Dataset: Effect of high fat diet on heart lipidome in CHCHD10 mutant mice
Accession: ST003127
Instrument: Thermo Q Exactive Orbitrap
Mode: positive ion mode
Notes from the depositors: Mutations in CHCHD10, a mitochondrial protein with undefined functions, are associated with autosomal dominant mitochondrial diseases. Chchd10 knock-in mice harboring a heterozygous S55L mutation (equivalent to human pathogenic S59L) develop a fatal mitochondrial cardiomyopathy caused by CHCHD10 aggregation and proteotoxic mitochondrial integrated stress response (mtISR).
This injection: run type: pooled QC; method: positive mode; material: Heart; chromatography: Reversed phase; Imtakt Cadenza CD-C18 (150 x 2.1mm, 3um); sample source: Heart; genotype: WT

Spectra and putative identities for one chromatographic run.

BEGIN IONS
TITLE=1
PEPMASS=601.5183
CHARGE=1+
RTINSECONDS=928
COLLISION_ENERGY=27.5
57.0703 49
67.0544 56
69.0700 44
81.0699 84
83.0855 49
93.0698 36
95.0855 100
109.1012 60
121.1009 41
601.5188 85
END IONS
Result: Composition C39H69O4+; not identified further. Class: Glycerolipids.
Peak assignments: 57.0703 C4H9+ | 67.0544 C5H7+ | 69.0700 C5H9+ | 81.0699 C6H9+ | 83.0855 C6H11+ | 93.0698 C7H9+ | 95.0855 C7H11+ | 109.1012 C8H13+ | 121.1009 C9H13+ | 601.5188 C39H69O4+ precursor

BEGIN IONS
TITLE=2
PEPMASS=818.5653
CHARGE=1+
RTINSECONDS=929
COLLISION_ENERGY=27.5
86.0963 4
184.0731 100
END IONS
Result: Ion C47H81NO8P+, likely [M+H]+ of C47H80NO8P; structure open. Class: Glycerophospholipids.
Peak assignments: 86.0963 C5H12N+

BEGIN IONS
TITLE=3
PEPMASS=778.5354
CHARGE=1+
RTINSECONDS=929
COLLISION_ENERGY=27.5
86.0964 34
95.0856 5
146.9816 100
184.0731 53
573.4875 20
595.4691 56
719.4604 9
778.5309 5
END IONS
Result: Ion C42H78NNaO8P+, likely [M+Na]+ of C42H78NO8P; structure open. Class: Glycerophospholipids.
Peak assignments: 86.0964 C5H12N+ | 95.0856 C7H11+ | 146.9816 C2H5NaO4P+ | 573.4875 C37H65O4+ | 719.4604 C39H69NaO8P+ | 778.5309 C42H78NNaO8P+ precursor

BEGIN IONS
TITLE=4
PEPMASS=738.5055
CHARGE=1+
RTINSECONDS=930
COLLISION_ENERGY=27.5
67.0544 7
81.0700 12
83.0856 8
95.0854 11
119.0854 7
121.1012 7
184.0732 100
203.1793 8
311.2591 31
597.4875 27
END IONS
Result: Composition C41H73NO8P+; not identified further. Class: Glycerophospholipids.
Peak assignments: 67.0544 C5H7+ | 81.0700 C6H9+ | 83.0856 C6H11+ | 95.0854 C7H11+ | 119.0854 C9H11+ | 121.1012 C9H13+ | 203.1793 C15H23+ | 311.2591 C19H35O3+ | 597.4875 C39H65O4+

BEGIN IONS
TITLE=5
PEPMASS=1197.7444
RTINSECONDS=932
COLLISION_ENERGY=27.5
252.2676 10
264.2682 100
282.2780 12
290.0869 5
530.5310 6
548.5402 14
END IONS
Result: No annotation.

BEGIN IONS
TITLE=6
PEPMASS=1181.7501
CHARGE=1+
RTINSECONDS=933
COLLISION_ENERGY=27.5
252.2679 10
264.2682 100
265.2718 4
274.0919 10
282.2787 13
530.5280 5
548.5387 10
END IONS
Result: Composition C59H109N2O21+; not identified further. Class: Sphingolipids.
Peak assignments: 252.2679 C17H34N+ | 264.2682 C18H34N+ | 274.0919 C11H16NO7+ | 282.2787 C18H36NO+

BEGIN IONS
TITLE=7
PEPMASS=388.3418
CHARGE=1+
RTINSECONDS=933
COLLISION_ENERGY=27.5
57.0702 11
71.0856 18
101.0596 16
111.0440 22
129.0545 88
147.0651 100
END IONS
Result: Composition C22H46NO4+; not identified further. Class: Fatty Acyls.
Peak assignments: 57.0702 C4H9+ | 71.0856 C5H11+ | 101.0596 C5H9O2+ | 111.0440 C6H7O2+ | 129.0545 C6H9O3+ | 147.0651 C6H11O4+

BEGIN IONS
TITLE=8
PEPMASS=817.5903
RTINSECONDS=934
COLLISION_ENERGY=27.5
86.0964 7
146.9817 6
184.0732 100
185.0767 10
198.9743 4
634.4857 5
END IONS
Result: Unassigned.

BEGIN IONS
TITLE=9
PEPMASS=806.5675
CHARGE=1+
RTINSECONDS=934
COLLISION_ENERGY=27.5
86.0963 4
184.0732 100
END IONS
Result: [M+H]+ of PC 38:6, C46H80NO8P.
Peak assignments: 86.0963 C5H12N+

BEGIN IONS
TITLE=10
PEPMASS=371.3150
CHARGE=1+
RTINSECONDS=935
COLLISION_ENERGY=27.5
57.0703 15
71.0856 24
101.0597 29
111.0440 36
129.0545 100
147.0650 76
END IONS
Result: Di(2-ethylhexyl) adipate, C22H42O4, [M+H]+, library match (level 2). SMILES CCCCC(CC)COC(=O)CCCCC(=O)OCC(CC)CCCC.
Peak assignments: 57.0703 C4H9+ (piece *CCCC) | 71.0856 C5H11+ | 101.0597 C5H9O2+ | 111.0440 C6H7O2+ | 129.0545 C6H9O3+ | 147.0650 C6H11O4+

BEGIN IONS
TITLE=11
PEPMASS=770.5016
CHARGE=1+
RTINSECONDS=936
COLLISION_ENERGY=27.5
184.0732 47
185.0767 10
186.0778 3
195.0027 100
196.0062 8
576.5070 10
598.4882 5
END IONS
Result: No annotation.

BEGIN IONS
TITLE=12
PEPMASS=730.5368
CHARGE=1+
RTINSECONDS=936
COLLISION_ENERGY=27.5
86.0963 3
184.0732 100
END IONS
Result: Level 3: PC 32:2 | C40H76NO8P | [M+H]+.

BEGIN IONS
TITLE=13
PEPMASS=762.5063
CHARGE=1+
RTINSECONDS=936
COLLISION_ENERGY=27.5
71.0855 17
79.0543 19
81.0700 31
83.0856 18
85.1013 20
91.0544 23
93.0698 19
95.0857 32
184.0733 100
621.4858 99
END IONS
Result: Composition C43H73NO8P+; not identified further. Class: Glycerophospholipids.
Peak assignments: 71.0855 C5H11+ | 79.0543 C6H7+ | 81.0700 C6H9+ | 83.0856 C6H11+ | 85.1013 C6H13+ | 91.0544 C7H7+ | 93.0698 C7H9+ | 95.0857 C7H11+

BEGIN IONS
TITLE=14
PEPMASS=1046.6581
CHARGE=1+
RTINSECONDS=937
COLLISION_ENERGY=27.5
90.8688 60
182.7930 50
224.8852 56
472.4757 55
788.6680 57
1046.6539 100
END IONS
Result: No annotation.

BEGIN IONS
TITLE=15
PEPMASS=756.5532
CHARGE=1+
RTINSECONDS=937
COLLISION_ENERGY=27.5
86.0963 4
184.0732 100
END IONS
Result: Ion C42H79NO8P+, likely [M+H]+ of C42H78NO8P; structure open. Class: Glycerophospholipids.

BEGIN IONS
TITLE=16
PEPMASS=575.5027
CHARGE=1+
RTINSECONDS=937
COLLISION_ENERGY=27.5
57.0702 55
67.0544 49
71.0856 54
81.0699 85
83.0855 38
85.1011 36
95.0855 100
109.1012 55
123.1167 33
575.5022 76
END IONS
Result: Composition C37H67O4+; not identified further. Class: Glycerolipids.
Peak assignments: 57.0702 C4H9+ | 67.0544 C5H7+ | 71.0856 C5H11+ | 81.0699 C6H9+ | 83.0855 C6H11+ | 85.1011 C6H13+ | 95.0855 C7H11+ | 109.1012 C8H13+ | 123.1167 C9H15+ | 575.5022 C37H67O4+ precursor

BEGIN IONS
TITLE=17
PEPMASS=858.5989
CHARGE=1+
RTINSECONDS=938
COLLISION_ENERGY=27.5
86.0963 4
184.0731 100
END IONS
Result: Ion C50H85NO8P+, likely [M+H]+ of C50H84NO8P; structure open.
Peak assignments: 86.0963 C5H12N+

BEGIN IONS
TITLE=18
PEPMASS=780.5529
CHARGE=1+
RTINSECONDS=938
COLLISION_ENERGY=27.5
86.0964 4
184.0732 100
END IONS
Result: Ion C44H79NO8P+, likely [M+H]+ of C44H78NO8P; structure open.
Peak assignments: 86.0964 C5H12N+

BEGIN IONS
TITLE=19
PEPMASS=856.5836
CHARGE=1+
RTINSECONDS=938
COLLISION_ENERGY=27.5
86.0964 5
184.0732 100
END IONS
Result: phosphatidylcholine; PC 42:9; C50H82NO8P; [M+H]+.
Peak assignments: 86.0964 C5H12N+

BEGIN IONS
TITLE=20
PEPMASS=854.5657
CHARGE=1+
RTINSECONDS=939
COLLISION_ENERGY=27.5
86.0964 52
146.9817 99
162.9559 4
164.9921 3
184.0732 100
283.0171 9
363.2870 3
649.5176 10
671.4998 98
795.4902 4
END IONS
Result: Composition C48H82NNaO8P+; not identified further.
Peak assignments: 86.0964 C5H12N+ | 146.9817 C2H5NaO4P+ | 795.4902 C45H73NaO8P+

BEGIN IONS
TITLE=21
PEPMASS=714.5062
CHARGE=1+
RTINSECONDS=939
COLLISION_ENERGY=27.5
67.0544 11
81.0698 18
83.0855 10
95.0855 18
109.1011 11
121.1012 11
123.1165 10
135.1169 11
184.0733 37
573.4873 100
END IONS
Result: Composition C39H73NO8P+; not identified further. Class: Glycerophospholipids.
Peak assignments: 67.0544 C5H7+ | 81.0698 C6H9+ | 83.0855 C6H11+ | 95.0855 C7H11+ | 109.1011 C8H13+ | 121.1012 C9H13+ | 123.1165 C9H15+ | 135.1169 C10H15+ | 573.4873 C37H65O4+

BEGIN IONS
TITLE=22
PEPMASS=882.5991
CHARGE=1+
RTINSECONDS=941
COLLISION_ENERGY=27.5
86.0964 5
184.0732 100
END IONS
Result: Fragments are those of a phosphatidylcholine. Mass fits PC 44:10, C52H84NO8P, as [M+H]+.
Peak assignments: 86.0964 C5H12N+

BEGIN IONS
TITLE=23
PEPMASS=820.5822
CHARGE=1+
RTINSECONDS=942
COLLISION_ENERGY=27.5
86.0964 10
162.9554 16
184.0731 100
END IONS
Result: Ion C47H83NO8P+, likely [M+H]+ of C47H82NO8P; structure open. Class: Glycerophospholipids.
Peak assignments: 86.0964 C5H12N+

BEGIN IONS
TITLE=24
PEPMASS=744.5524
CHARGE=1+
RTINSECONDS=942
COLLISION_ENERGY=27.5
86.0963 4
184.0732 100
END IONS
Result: Ion C41H79NO8P+, likely [M+H]+ of C41H78NO8P; structure open. Class: Glycerophospholipids.

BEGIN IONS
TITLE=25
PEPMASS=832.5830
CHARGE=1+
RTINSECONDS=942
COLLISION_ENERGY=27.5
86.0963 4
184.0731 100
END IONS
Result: Ion C48H83NO8P+, likely [M+H]+ of C48H82NO8P; structure open. Class: Glycerophospholipids.
Peak assignments: 86.0963 C5H12N+

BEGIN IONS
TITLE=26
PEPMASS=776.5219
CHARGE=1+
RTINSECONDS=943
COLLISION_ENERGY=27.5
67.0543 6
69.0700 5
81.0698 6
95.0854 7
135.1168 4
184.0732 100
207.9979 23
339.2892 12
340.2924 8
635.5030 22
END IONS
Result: Composition C44H75NO8P+; not identified further. Class: Glycerophospholipids.
Peak assignments: 67.0543 C5H7+ | 69.0700 C5H9+ | 81.0698 C6H9+ | 95.0854 C7H11+ | 135.1168 C10H15+ | 339.2892 C21H39O3+ | 635.5030 C42H67O4+

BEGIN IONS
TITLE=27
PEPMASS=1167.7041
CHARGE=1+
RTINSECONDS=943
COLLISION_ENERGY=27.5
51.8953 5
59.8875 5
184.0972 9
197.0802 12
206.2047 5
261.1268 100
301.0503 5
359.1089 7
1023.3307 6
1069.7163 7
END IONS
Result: Not annotated.

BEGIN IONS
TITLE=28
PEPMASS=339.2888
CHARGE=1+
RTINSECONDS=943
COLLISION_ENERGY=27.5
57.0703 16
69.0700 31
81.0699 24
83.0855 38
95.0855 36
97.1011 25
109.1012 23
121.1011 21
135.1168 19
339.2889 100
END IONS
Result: Composition C21H39O3+; not identified further. Class: Glycerolipids.
Peak assignments: 57.0703 C4H9+ | 69.0700 C5H9+ | 81.0699 C6H9+ | 83.0855 C6H11+ | 95.0855 C7H11+ | 97.1011 C7H13+ | 109.1012 C8H13+ | 121.1011 C9H13+ | 135.1168 C10H15+ | 339.2889 C21H39O3+ precursor

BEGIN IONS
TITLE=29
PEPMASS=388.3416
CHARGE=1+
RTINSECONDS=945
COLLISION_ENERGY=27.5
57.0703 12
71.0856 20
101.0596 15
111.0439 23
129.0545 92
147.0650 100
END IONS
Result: Composition C22H46NO4+; not identified further.
Peak assignments: 57.0703 C4H9+ | 71.0856 C5H11+ | 101.0596 C5H9O2+ | 111.0439 C6H7O2+ | 129.0545 C6H9O3+ | 147.0650 C6H11O4+

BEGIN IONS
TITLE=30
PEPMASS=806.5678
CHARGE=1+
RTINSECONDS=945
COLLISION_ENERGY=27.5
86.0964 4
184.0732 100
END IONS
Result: [M+H]+ of PC 38:6, C46H80NO8P.
